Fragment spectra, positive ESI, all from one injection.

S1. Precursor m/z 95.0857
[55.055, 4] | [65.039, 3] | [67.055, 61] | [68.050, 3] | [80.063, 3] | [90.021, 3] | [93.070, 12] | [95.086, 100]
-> The ion is C7H11+. tR 7.5 min.
Structure candidates for C7H12O [M+H-H2O]+, most likely first: 2E,4Z-Heptadien-1-ol, CCC=CC=CCO, p=13% | not listed, p=87%
Fragment ions: 95.086: C7H11+ (precursor) | 67.055: C5H7+ loss of C2H4 | 65.039: C5H5+ loss of C2H6 | 55.055: C4H7+ loss of C3H4

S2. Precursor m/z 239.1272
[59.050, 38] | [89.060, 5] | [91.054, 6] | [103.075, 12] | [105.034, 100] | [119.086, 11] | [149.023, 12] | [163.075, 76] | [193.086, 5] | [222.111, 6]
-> Ion C13H19O4+, likely [M+H]+ of C13H18O4; structure open. tR 7.4 min.
Structure candidates for C13H18O4 [M+H]+, most likely first: 2-[2-(2-methoxyethoxy)ethoxy]-1-phenylethanone, COCCOCCOCC(=O)c1ccccc1, p=14% | 1-(2-hydroxypropoxy)propan-2-yl benzoate, CC(O)COCC(C)OC(=O)c1ccccc1, p=9% | not listed, p=77%
Fragment ions: 193.086: C11H13O3+ loss of C2H6O | 163.075: C10H11O2+ loss of C3H8O2 | 119.086: C9H11+ loss of C4H8O4 | 105.034: C7H5O+ loss of C6H14O3 | 103.075: C5H11O2+ loss of C8H8O2 | 91.054: C7H7+ loss of C6H12O4 | 89.060: C4H9O2+ loss of C9H10O2 | 59.050: C3H7O+ loss of C10H12O3

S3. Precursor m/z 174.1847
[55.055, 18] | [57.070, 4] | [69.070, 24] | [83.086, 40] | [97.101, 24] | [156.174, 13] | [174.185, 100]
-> The ion is C10H24NO+. tR 7.7 min.
Fragment ions: 174.185: C10H24NO+ (precursor) | 156.174: C10H22N+ loss of H2O | 97.101: C7H13+ loss of C3H11NO | 83.086: C6H11+ loss of C4H13NO | 69.070: C5H9+ loss of C5H15NO | 57.070: C4H9+ loss of C6H15NO | 55.055: C4H7+ loss of C6H17NO

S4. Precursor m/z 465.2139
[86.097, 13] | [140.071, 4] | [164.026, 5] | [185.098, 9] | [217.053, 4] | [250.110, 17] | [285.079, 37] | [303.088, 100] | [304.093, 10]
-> Unassigned. tR 7.6 min.

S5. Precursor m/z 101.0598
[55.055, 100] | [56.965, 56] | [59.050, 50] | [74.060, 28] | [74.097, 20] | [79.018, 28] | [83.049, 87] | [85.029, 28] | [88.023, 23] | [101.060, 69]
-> Ion C5H9O2+, likely [M+H]+ of C5H8O2; structure open. tR 7.5 min.
Structure candidates for C5H8O2 [M+H]+, most likely first: Acetylacetone, CC(=O)CC(C)=O, p=35% | 4-Oxopentanal, CC(=O)CCC=O, p=10% | Glutaraldehyde, O=CCCCC=O, p=9% | not listed, p=46%
Fragment ions: 101.060: C5H9O2+ (precursor) | 85.029: C4H5O2+ loss of CH4 | 83.049: C5H7O+ loss of H2O | 59.050: C3H7O+ loss of C2H2O | 55.055: C4H7+ loss of CH2O2

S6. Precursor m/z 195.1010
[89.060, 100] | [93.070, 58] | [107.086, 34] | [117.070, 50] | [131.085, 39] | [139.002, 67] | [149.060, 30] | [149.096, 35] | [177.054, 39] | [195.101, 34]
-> Ion C11H15O3+, likely [M+H]+ of C11H14O3; structure open. tR 7.7 min.
Fragment ions: 195.101: C11H15O3+ (precursor) | 149.096: C10H13O+ loss of CH2O2 | 149.060: C9H9O2+ loss of C2H6O | 131.085: C10H11+ loss of CH2O2 + H2O | 117.070: C9H9+ loss of C2H6O3 | 107.086: C8H11+ loss of C3H4O3 | 93.070: C7H9+ loss of C4H6O3

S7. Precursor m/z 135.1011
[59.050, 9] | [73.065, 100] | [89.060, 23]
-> The ion is C6H15O3+. tR 7.7 min.
Fragment ions: 89.060: C4H9O2+ loss of C2H6O | 73.065: C4H9O+ loss of C2H6O2 | 59.050: C3H7O+ loss of C3H8O2

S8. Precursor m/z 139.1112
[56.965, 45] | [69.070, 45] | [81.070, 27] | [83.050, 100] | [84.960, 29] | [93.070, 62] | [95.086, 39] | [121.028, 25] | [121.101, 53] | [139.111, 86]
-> The ion is C9H15O+. tR 7.6 min.
Fragment ions: 139.111: C9H15O+ (precursor) | 121.101: C9H13+ loss of H2O | 95.086: C7H11+ loss of C2H4O | 93.070: C7H9+ loss of C2H6O | 83.050: C5H7O+ loss of C4H8 | 81.070: C6H9+ loss of C3H6O | 69.070: C5H9+ loss of C4H6O

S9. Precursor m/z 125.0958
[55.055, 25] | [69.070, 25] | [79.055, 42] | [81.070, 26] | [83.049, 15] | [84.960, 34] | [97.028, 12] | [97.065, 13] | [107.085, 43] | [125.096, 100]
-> The ion is C8H13O+. tR 7.6 min.
Fragment ions: 125.096: C8H13O+ (precursor) | 107.085: C8H11+ loss of H2O | 97.065: C6H9O+ loss of C2H4 | 83.049: C5H7O+ loss of C3H6 | 81.070: C6H9+ loss of C2H4O | 79.055: C6H7+ loss of C2H6O | 69.070: C5H9+ loss of C3H4O | 55.055: C4H7+ loss of C4H6O

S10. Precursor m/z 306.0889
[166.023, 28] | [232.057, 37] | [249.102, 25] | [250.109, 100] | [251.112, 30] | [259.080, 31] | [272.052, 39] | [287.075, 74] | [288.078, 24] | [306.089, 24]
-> No confident match or formula. tR 7.7 min.

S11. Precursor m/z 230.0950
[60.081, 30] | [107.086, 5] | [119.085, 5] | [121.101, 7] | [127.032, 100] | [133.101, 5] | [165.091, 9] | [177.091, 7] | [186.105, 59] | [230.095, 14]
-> The ion is C9H16N3O2S+. Class: Carboxylic acids and derivatives. tR 7.7 min.
Fragment ions: 230.095: C9H16N3O2S+ (precursor) | 186.105: C8H16N3S+ loss of CO2 | 127.032: C5H7N2S+ loss of C4H9NO2 | 107.086: C8H11+ loss of CH5N3O2S | 60.081: C3H10N+ loss of C6H6N2O2S

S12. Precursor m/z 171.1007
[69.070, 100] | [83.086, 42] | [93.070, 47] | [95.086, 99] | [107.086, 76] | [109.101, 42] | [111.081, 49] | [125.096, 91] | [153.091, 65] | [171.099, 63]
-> Unassigned. tR 7.6 min.

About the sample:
The study covers: Bacteria, Fungi
Acquired on: Q Exactive Plus
Study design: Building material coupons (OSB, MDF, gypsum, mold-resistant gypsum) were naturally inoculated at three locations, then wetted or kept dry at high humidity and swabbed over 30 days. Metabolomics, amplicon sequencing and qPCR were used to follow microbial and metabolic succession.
Material: building material coupon swab
Setting: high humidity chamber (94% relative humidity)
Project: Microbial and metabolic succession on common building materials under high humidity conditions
Tags: metabolomics, built environment
